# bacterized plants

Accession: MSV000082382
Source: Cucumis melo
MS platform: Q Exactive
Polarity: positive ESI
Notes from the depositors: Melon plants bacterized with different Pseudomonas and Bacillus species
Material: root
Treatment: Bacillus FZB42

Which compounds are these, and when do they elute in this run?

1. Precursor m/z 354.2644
abundant (50-100%) | 200.1282 [C10H18NO3+]; 182.1176 [C10H16NO2+]; 312.2531 [C18H34NO3+ (C2H2O lost)]
less abundant (10-50%) | 242.1387 [C12H20NO4+]; 224.1282 [C12H18NO3+]; 354.2645 [C20H36NO4+ (precursor)]; 165.0911 [C10H13O2+]; 183.1021 [C10H15O3+]; 294.2428 [C18H32NO2+ (C2H4O2 lost)]; 136.1122 [C9H14N+]; 206.1178
low abundance (0-10%) | 154.1229 [C9H16NO+]; 137.0962 [C9H13O+]; 164.1074 [C10H14NO+]; 196.1342 [C11H18NO2+]; 109.1013 [C8H13+]; 103.0756 [C5H11O2+]; 178.1230 [C11H16NO+]; 119.0858; 147.0810; 81.0700; 167.0641
Identity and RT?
The ion is C20H36NO4+. Eluted at 311 s.

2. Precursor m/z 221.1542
abundant (50-100%) | 165.0912 [C10H13O2+ (C4H8 lost)]
less abundant (10-50%) | 137.0599 [C8H9O2+ (C6H12 lost)]; 221.1547 [C14H21O2+ (precursor)]; 137.0961 [C9H13O+ (C5H8O lost)]; 147.0807 [C10H11O+ (C4H10O lost)]; 151.0757 [C9H11O2+ (C5H10 lost)]; 119.0854 [C9H11+]; 156.9697
low abundance (0-10%) | 175.1487 [C13H19+ (CH2O2 lost)]; 193.1225 [C12H17O2+ (C2H4 lost)]; 138.9591; 105.0702; 165.0548; 90.9769; 135.0801; 95.0854; 124.0532
Which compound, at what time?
The ion is C14H21O2+. Eluted at 307 s.

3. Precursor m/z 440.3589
abundant (50-100%) | 173.1536 [C10H21O2+]; 115.1121 [C7H15O+]
less abundant (10-50%) | 117.0909 [C6H13O2+]
low abundance (0-10%) | 153.9567; 225.0651
Identity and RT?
Likely formula C22H46O7 ([M+NH4]+, ion C22H50NO7+). Class: Organooxygen compounds. Eluted at 300 s.
Possible structures for C22H46O7 [M+NH4]+ (probability): 42% CCCCOCC(C)OCC(C)OCC(C)OCC(C)OCC(C)OCC(C)O | 18% CCCCOC(C)COC(C)COC(C)COC(C)COC(C)COC(C)CO | 9% CC(C)COC(C)COC(C)COC(C)COC(C)COC(C)COC(C)CO | 31% none of these

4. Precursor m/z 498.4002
abundant (50-100%) | 173.1536 [C10H21O2+]; 115.1119 [C7H15O+]
less abundant (10-50%) | 117.0913 [C6H13O2+]
low abundance (0-10%) | 342.4009
Identity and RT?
Likely formula C25H52O8 ([M+NH4]+, ion C25H56NO8+). Class: Organooxygen compounds. Eluted at 310 s.
Possible structures for C25H52O8 [M+NH4]+ (probability): 30% CCCCOCC(C)OCC(C)OCC(C)OCC(C)OCC(C)OCC(C)OCC(C)O | 8% CC(C)COC(C)COC(C)COC(C)COC(C)COC(C)COC(C)COC(C)CO | 6% CCC(C)OCC(C)OCC(C)OCC(C)OCC(C)OCC(C)OCC(C)OCC(C)O | 6% CCCCOC(C)COC(C)COC(C)COC(C)COC(C)COC(C)COC(C)CO | 50% none of these

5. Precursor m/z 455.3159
abundant (50-100%) | 353.2113 [C23H29O3+]; 437.3053 [C29H41O3+ (H2O lost)]; 341.2118 [C22H29O3+]
less abundant (10-50%) | 261.1481 [C16H21O3+]; 97.1013 [C7H13+]; 309.1837; 243.1378 [C16H19O2+]; 455.3163 [C29H43O4+ (precursor)]; 259.1333 [C16H19O3+]; 95.0856 [C7H11+]; 107.0855 [C8H11+]; 83.0857 [C6H11+]; 81.0701 [C6H9+]; 121.1011 [C9H13+]; 231.1385 [C15H19O2+]; 109.1014 [C8H13+]; 177.1639 [C13H21+]; 111.0805 [C7H11O+]; 97.0649 [C6H9O+]; 419.2957 [C29H39O2+ (2 H2O lost)]; 335.1998; 311.2003 [C21H27O2+]; 323.2010 [C22H27O2+]; 93.0700 [C7H9+]; 135.1169 [C10H15+]; 295.1683 [C20H23O2+]
low abundance (0-10%) | 119.0494 [C8H7O+]; 297.1849 [C20H25O2+]
Identity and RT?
The ion is C29H43O4+. Eluted at 301 s.

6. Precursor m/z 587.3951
abundant (50-100%) | 449.2540 [C25H37O7+]; 175.1117 [C12H15O+]
less abundant (10-50%) | 83.0857 [C6H11+]; 287.2005 [C19H27O2+]; 269.1907 [C19H25O+]
low abundance (0-10%) | 587.3993 [C35H55O7+ (precursor)]; 81.0701 [C6H9+]; 503.2997 [C29H43O7+ (C6H12 lost)]; 85.0288; 147.1165; 201.1269; 181.8746; 407.3303; 417.3678; 495.9994; 103.9508; 347.9613; 181.0431
Annotation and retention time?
The ion is C35H55O7+. Eluted at 312 s.

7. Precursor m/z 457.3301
abundant (50-100%) | 355.2273 [C23H31O3+]; 457.3318 [C29H45O4+ (precursor)]; 439.3205 [C29H43O3+ (H2O lost)]; 343.2268 [C22H31O3+]
less abundant (10-50%) | 263.1642 [C16H23O3+]; 93.0701 [C7H9+]; 97.1014 [C7H13+]; 245.1538 [C16H21O2+]; 109.1014 [C8H13+]; 121.1014 [C9H13+]; 107.0856 [C8H11+]; 311.1992; 261.1485 [C16H21O3+]; 95.0857 [C7H11+]; 233.1539 [C15H21O2+]; 81.0701 [C6H9+]; 83.0858 [C6H11+]; 151.0756 [C9H11O2+]; 325.2170 [C22H29O2+]; 337.2156; 421.3118 [C29H41O2+ (2 H2O lost)]; 299.2005 [C20H27O2+]; 215.1443 [C15H19O+]; 185.0962 [C13H13O+]; 97.0650 [C6H9O+]
low abundance (0-10%) | 135.1168 [C10H15+]; 209.1326 [C16H17+]; 177.1642 [C13H21+]
Which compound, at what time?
The ion is C29H45O4+. Eluted at 289 s.

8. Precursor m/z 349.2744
abundant (50-100%) | 349.2743 [C22H37O3+ (precursor)]; 179.1433 [C12H19O+]
less abundant (10-50%) | 123.0805 [C8H11O+]; 293.2112 [C18H29O3+ (C4H8 lost)]
low abundance (0-10%) | 331.2639 [C22H35O2+ (H2O lost)]; 109.0650 [C7H9O+]; 81.0702 [C6H9+]; 95.0857 [C7H11+]; 121.1014; 107.0856; 109.1012; 193.1594; 93.0700; 119.0857; 289.2531; 147.1172; 167.1433; 133.1012; 137.0964; 149.1323; 161.1326; 135.1171; 105.0701; 83.0858; 275.2010; 99.0807
Identity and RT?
The ion is C22H37O3+. Eluted at 323 s.

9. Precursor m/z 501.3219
abundant (50-100%) | 113.0961 [C7H13O+]
less abundant (10-50%) | 95.0856 [C7H11+]; 483.3116 [C30H43O5+ (H2O lost)]; 167.1073 [C10H15O2+]; 149.0966 [C10H13O+]; 123.0807 [C8H11O+]; 163.1115 [C11H15O+]; 189.1276 [C13H17O+]; 147.1172 [C11H15+]
low abundance (0-10%) | 465.3004 [C30H41O4+ (2 H2O lost)]; 185.1176 [C10H17O3+]; 121.1012 [C9H13+]; 141.0911 [C8H13O2+]; 111.0443 [C6H7O2+]; 157.1019 [C12H13+]; 109.1013; 81.0703; 175.1109; 105.0698; 145.1014; 409.2355; 177.1279; 159.1178; 263.1790; 405.2813; 139.1116; 352.8848; 97.1011
Identity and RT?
The ion is C30H45O6+. Class: Steroids and steroid derivatives. Eluted at 270 s.

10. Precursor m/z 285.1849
abundant (50-100%) | 173.0963 [C12H13O+]; 285.1851 [C19H25O2+ (precursor)]
less abundant (10-50%) | 145.1013 [C11H13+]; 267.1747 [C19H23O+ (H2O lost)]; 211.1123 [C15H15O+ (C4H10O lost)]; 157.1012 [C12H13+]
low abundance (0-10%) | 105.0697 [C8H9+]; 239.1791 [C18H23+ (CH2O2 lost)]; 199.1124 [C14H15O+ (C5H10O lost)]; 155.0860 [C12H11+]; 93.0701 [C7H9+]; 225.1276 [C16H17O+ (C3H8O lost)]; 147.1173 [C11H15+]; 95.0858 [C7H11+]; 175.1116; 249.1635; 131.0860; 119.0862; 171.1169; 159.0808; 81.0702; 143.0864; 225.1662; 270.9792; 157.0722; 123.1170; 259.9212; 243.1727
Which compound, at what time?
The ion is C19H25O2+. Eluted at 327 s.

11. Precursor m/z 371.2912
abundant (50-100%) | 200.1283 [C10H18NO3+]; 182.1177 [C10H16NO2+]
less abundant (10-50%) | 136.1121 [C9H14N+]; 155.1069 [C9H15O2+]; 164.1074 [C10H14NO+]; 137.0960 [C9H13O+]; 312.2541 [C18H34NO3+ (C2H5NO lost)]
low abundance (0-10%) | 121.1015 [C9H13+]; 109.1013 [C8H13+]; 242.1392 [C12H20NO4+]; 119.0856 [C9H11+]; 95.0855 [C7H11+]; 93.0700; 154.1225; 81.0701; 84.0448; 94.0651; 321.8989; 100.0408; 119.9653; 142.8285
Which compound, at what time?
The ion is C20H39N2O4+. Class: Fatty Acyls. Eluted at 328 s.

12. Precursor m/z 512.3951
abundant (50-100%) | 312.2896 [C19H38NO2+]
less abundant (10-50%) | 512.3959 [C29H54NO6+ (precursor)]; 255.2324 [C16H31O2+]; 123.1171 [C9H15+]; 102.0914 [C5H12NO+]; 368.3530 [C23H46NO2+]
low abundance (0-10%) | 81.0702 [C6H9+]; 311.2958 [C20H39O2+]; 140.0684; 95.0853; 84.0809; 216.8032; 238.0022
What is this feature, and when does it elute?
Best ion formula, uncertain: C29H54NO6+. Eluted at 319 s.

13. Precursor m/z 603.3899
abundant (50-100%) | 83.0858 [C6H11+]; 423.3275 [C29H43O2+]; 81.0702 [C6H9+]
less abundant (10-50%) | 95.0858 [C7H11+]; 405.3140 [C29H41O+]; 97.1013 [C7H13+]; 177.0916 [C11H13O2+]; 285.1851 [C19H25O2+]; 85.0285 [C4H5O2+]; 315.2320 [C21H31O2+]; 109.1013 [C8H13+]; 441.3352 [C29H45O3+]; 257.1541 [C17H21O2+]; 93.0700 [C7H9+]
low abundance (0-10%) | 107.0856 [C8H11+]; 149.0597 [C9H9O2+]; 603.3932 [C35H55O8+ (precursor)]; 97.0287 [C5H5O2+]; 267.1736 [C19H23O+]; 193.1223 [C12H17O2+]; 157.1012 [C12H13+]; 185.1337; 239.1788 [C18H23+]; 175.1495; 145.0495 [C6H9O4+]; 79.0545 [C6H7+]; 161.0959 [C11H13O+]; 127.0386 [C6H7O3+]
What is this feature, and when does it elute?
The ion is C35H55O8+. Eluted at 321 s.

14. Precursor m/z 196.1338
abundant (50-100%) | 154.1229 [C9H16NO+ (C2H2O lost)]
less abundant (10-50%) | 137.0963 [C9H13O+ (C2H5NO lost)]; 109.0650 [C7H9O+ (C4H9NO lost)]; 109.1013 [C8H13+ (C3H5NO2 lost)]
low abundance (0-10%) | 196.1339 [C11H18NO2+ (precursor)]; 136.1123 [C9H14N+ (C2H4O2 lost)]; 113.9642; 119.0857; 178.1226; 150.0077; 95.0493; 95.0855
Identity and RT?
The ion is C11H18NO2+. Eluted at 141 s.

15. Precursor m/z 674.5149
abundant (50-100%) | 533.4936 [C35H65O3+]
less abundant (10-50%) | 83.0857 [C6H11+]; 97.1011 [C7H13+]; 81.0701 [C6H9+]; 280.2630 [C18H34NO+]; 111.1170 [C8H15+]; 95.0855 [C7H11+]; 109.1015 [C8H13+]
low abundance (0-10%) | 85.1014 [C6H13+]; 123.1171 [C9H15+]; 138.9868; 425.0219; 77.8790; 436.1088; 159.1049
Which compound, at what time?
Likely formula C37H72NO7P ([M+H]+, ion C37H73NO7P+). Class: Glycerophospholipids. Eluted at 332 s.

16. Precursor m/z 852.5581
abundant (50-100%) | 575.5036 [C37H67O4+]
less abundant (10-50%) | 81.0700 [C6H9+]; 95.0856 [C7H11+]; 109.1014 [C8H13+]
low abundance (0-10%) | 123.1168 [C9H15+]; 83.0855 [C6H11+]; 85.1012 [C6H13+]; 93.0698 [C7H9+]; 121.1012 [C9H13+]; 137.1324; 592.6545; 107.0854; 573.4966; 239.2376; 97.1010; 576.4490; 313.2734; 201.8154; 461.0611; 91.0543; 139.1758
Annotation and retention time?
Fragments are those of a phosphatidylinositol. Mass fits PI 34:2, C43H79O13P, as [M+NH4]+. Eluted at 321 s.

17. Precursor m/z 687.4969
abundant (50-100%) | 575.5033 [C37H67O4+]
less abundant (10-50%) | 81.0700 [C6H9+]; 95.0857 [C7H11+]; 109.1014 [C8H13+]; 83.0859 [C6H11+]
low abundance (0-10%) | 123.1167 [C9H15+]; 85.1012 [C6H13+]; 79.0543 [C6H7+]; 97.1012 [C7H13+]; 224.1650; 313.2743 [C19H37O3+]; 169.0259 [C4H10O5P+]; 91.0541; 93.0701; 525.6172; 133.1017; 119.0855; 263.2379; 121.1012; 105.0698; 112.9998; 137.1334; 137.0728; 145.8577; 153.1244; 188.9781
What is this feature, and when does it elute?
Likely formula C38H71O8P ([M+H]+, ion C38H72O8P+). Class: Glycerophospholipids. Eluted at 324 s.
Possible structures for C38H71O8P [M+H]+ (probability): 30% CCCCCC=CCC=CCCCCCCCC(=O)OC(COC(=O)CCCCCCCCCCCCCCC)COP(=O)(O)OC | 5% CCCCCC=CCC=CCCCCCCCC(=O)OCC(COP(=O)(O)OC)OC(=O)CCCCCCCCCCCCCCC (in silico) | 65% none of these

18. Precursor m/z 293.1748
abundant (50-100%) | 293.1745 [C17H25O4+ (precursor)]
less abundant (10-50%) | 237.1125 [C13H17O4+ (C4H8 lost)]; 209.1176 [C12H17O3+ (C5H8O lost)]; 181.0497 [C9H9O4+]
low abundance (0-10%) | 191.1067 [C12H15O2+]; 251.1284 [C14H19O4+ (C3H6 lost)]; 153.0542 [C8H9O3+]; 237.0891; 219.1018 [C13H15O3+ (C4H10O lost)]; 149.0240 [C8H5O3+]; 163.1130; 275.1630; 163.0386 [C9H7O3+]; 187.1486 [C14H19+]; 255.1889; 225.1390
Annotation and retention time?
Likely formula C17H24O4 ([M+H]+, ion C17H25O4+). Eluted at 317 s.

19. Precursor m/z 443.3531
abundant (50-100%) | 83.0858 [C6H11+]; 425.3428 [C29H45O2+ (H2O lost)]
less abundant (10-50%) | 407.3315 [C29H43O+ (2 H2O lost)]; 443.3545 [C29H47O3+ (precursor)]; 81.0701 [C6H9+]; 269.1902 [C19H25O+]; 95.0855 [C7H11+]; 109.1017 [C8H13+]; 97.1013 [C7H13+]
low abundance (0-10%) | 119.0853 [C9H11+]; 191.1071 [C12H15O2+]; 131.0858 [C10H11+]; 175.1122 [C12H15O+]; 105.0698 [C8H9+]; 179.1065 [C11H15O2+]; 147.1166 [C11H15+]; 215.1423 [C15H19O+]; 121.1014 [C9H13+]; 85.1015 [C6H13+]; 173.0960 [C12H13O+]; 145.1010 [C11H13+]; 345.1965; 135.1163 [C10H15+]; 107.0862 [C8H11+]
What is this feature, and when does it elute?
The ion is C29H47O3+. Class: Steroids and steroid derivatives. Eluted at 320 s.
Possible structures for C29H46O3 [M+H]+ (probability): 10% 7-dehydroporiferasterol peroxide, CCC(C=CC(C)C1CCC2C1(C)CCC1C23C=CC2(CC(O)CCC12C)OO3)C(C)C | 90% none of these

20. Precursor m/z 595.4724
abundant (50-100%) | 595.4728 [C39H63O4+ (precursor)]; 93.0701 [C7H9+]; 95.0856 [C7H11+]; 79.0545 [C6H7+]; 107.0857 [C8H11+]; 81.0701 [C6H9+]; 121.1012 [C9H13+]
less abundant (10-50%) | 91.0543 [C7H7+]; 135.1168 [C10H15+]; 105.0699 [C8H9+]; 109.1014 [C8H13+]; 119.0856 [C9H11+]; 133.1010 [C10H13+]; 131.0858 [C10H11+]; 159.1172 [C12H15+]; 145.1013 [C11H13+]; 173.1329 [C13H17+]
low abundance (0-10%) | 149.1329 [C11H17+]; 147.1168 [C11H15+]; 261.2207 [C18H29O+]; 123.1171 [C9H15+]; 317.2474 [C21H33O2+]; 83.0860 [C6H11+]; 117.0703 [C9H9+]; 161.1335 [C12H17+]; 501.1970; 395.2827; 354.9395
Which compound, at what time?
The ion is C39H63O4+. Class: Glycerolipids. Eluted at 328 s.
